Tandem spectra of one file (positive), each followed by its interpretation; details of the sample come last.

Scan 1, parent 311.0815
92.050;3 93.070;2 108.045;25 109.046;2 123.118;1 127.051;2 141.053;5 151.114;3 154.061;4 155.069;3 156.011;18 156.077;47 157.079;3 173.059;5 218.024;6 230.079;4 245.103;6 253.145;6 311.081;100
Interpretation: The ion is C12H15N4O4S+. Likely class: Benzene and substituted derivatives. It comes off at 256 s.

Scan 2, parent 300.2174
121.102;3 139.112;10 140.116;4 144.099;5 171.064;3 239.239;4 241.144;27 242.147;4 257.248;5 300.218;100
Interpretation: The ion is C16H30NO4+. Likely class: Fatty Acyls. It comes off at 257 s.

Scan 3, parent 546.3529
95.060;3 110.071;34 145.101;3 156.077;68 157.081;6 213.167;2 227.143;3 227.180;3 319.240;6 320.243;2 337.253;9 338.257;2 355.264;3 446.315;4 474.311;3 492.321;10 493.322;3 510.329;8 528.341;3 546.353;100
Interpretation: C30H47N3O6, [M+H]+: His-CA or an isomer (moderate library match). CC(CCC(=O)NC(Cc1c[nH]cn1)C(=O)O)C1CCC2C3C(O)CC4CC(O)CCC4(C)C3CC(O)C12C. It comes off at 265 s.

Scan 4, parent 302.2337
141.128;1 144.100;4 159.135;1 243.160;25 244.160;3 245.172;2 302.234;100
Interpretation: Fragment formulas: 243.160 C13H23O4+, 141.128 C9H17O+. The ion is C16H32NO4+. Likely class: Fatty Acyls. It comes off at 271 s.

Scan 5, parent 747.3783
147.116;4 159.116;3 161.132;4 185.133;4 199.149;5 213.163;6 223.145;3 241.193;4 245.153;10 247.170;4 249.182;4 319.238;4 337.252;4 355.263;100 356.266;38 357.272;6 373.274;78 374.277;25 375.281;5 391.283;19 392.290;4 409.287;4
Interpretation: Likely formula C36H58O16 ([M+H]+, ion C36H59O16+). Likely class: Steroids and steroid derivatives. It comes off at 275 s.
Chance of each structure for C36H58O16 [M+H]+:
- 0.09 CC(CCC(=O)O)C1CCC2C3C(O)CC4CC(OC5OC(C(=O)O)C(OC6OC(CO)C(O)C(O)C6O)C(O)C5O)CCC4(C)C3CC(O)C12C (in silico)
- 0.07 CC(CCC(=O)O)C1CCC2C3C(O)CC4CC(OC5OC(C(=O)O)C(O)C(OC6OC(CO)C(O)C(O)C6O)C5O)CCC4(C)C3CC(O)C12C (in silico)
- 0.84 not listed

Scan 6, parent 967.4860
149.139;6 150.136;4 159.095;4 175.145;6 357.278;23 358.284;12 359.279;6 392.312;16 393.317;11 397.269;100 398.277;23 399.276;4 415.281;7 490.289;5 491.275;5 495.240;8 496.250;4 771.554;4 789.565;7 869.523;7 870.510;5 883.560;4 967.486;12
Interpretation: Main product ions: 869.523 C48H78NaO10S+, 397.269 C24H38NaO3+. The ion is C48H80NaO14S2+. Likely class: Steroids and steroid derivatives. It comes off at 307 s.
Chance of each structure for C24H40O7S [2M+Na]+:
- 0.30 CC(CCC(=O)O)C1CCC2C3CCC4CC(OS(=O)(=O)O)CCC4(C)C3CC(O)C12C
- 0.05 Ursodeoxycholic acid 3-sulfate, CC(CCC(=O)O)C1CCC2C3C(O)CC4CC(OS(=O)(=O)O)CCC4(C)C3CCC12C
- 0.65 not listed

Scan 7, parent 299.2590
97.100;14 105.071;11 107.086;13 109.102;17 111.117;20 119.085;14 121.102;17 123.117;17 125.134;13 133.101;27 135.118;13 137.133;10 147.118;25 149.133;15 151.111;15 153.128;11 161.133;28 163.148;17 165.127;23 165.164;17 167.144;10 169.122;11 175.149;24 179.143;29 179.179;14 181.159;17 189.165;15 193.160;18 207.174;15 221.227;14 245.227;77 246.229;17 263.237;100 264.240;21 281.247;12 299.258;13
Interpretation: Fragments: 263.237 C18H31O+, 245.227 C18H29+, 161.133 C12H17+, 133.101 C10H13+. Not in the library, but it fragments like 16-hydroxypalmitic acid (O=C(O)CCCCCCCCCCCCCCCO) offset by +26.0157 = +C2H2. Likely C18H34O3, observed as [M+H]+. Most simply C2H2 more (two carbons and a double bond), position undetermined. The link is tentative. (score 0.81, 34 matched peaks). It comes off at 334 s.

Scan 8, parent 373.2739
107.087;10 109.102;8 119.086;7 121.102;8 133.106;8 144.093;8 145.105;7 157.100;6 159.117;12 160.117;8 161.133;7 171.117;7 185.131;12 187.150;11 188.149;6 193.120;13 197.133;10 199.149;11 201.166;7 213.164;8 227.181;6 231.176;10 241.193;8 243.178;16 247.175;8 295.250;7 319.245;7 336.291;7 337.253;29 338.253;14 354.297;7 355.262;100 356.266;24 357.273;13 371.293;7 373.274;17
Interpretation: The ion is C24H37O3+. Likely class: Steroids and steroid derivatives. It comes off at 369 s.

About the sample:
Source: Homo sapiens
Mass spectrometer: maXis
Study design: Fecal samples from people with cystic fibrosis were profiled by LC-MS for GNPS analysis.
Material: feces
Clinical group: cystic fibrosis
Title: CF Fecal study
Accession: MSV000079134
